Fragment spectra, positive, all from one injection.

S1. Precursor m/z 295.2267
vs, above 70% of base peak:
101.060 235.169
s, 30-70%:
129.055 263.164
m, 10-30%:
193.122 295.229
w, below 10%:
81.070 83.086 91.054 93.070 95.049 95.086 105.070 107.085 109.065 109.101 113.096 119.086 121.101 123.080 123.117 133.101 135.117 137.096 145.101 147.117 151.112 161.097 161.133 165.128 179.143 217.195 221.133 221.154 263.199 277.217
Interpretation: Composition C18H31O3+; not identified further. Estimated probability 0.99. Retention 639 s.
Peaks: 295.229 C18H31O3+ (precursor); 277.217 C18H29O2+ (loss of H2O); 235.169 C15H23O2+ (loss of C3H8O); 193.122 C12H17O2+; 165.128 C11H17O+; 133.101 C10H13+; 129.055 C6H9O3+; 119.086 C9H11+; 109.101 C8H13+; 107.085 C8H11+; 105.070 C8H9+; 101.060 C5H9O2+; 95.086 C7H11+; 93.070 C7H9+; 81.070 C6H9+

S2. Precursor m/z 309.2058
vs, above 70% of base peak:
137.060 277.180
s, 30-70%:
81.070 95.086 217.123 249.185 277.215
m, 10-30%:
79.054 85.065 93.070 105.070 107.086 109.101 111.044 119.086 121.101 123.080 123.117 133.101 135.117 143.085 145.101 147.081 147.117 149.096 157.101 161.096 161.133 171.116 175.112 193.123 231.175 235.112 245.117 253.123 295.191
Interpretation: Composition C18H29O4+; not identified further. Estimated probability 0.99. Retention 641 s.
Peaks: 295.191 C17H27O4+ (loss of CH2); 277.180 C17H25O3+ (loss of CH4O); 249.185 C16H25O2+ (loss of C2H4O2); 231.175 C16H23O+ (loss of C2H6O3); 193.123 C12H17O2+; 175.112 C12H15O+; 161.133 C12H17+; 161.096 C11H13O+; 157.101 C12H13+; 149.096 C10H13O+; 147.117 C11H15+; 147.081 C10H11O+; 143.085 C11H11+; 137.060 C8H9O2+; 135.117 C10H15+; 133.101 C10H13+; 123.117 C9H15+; 123.080 C8H11O+; 121.101 C9H13+; 119.086 C9H11+; 111.044 C6H7O2+; 109.101 C8H13+; 107.086 C8H11+; 105.070 C8H9+; 95.086 C7H11+; 93.070 C7H9+; 85.065 C5H9O+; 81.070 C6H9+; 79.054 C6H7+

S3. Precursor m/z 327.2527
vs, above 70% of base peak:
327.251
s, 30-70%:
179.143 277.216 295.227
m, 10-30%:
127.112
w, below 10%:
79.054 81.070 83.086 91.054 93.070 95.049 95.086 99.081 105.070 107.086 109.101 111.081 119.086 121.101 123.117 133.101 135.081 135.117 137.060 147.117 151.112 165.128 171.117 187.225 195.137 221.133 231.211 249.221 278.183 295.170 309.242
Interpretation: No annotation. Retention 639 s.

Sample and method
Source given for the study: environmental samples
Instrument: Q Exactive
Study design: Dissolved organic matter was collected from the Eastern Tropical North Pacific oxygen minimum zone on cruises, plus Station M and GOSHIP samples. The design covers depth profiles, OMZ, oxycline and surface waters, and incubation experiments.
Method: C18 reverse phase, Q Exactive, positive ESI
Extract: solid phase extraction (PPL), methanol
Material: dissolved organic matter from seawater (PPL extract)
Study: Lab ETNP 2017 and 2018
Repository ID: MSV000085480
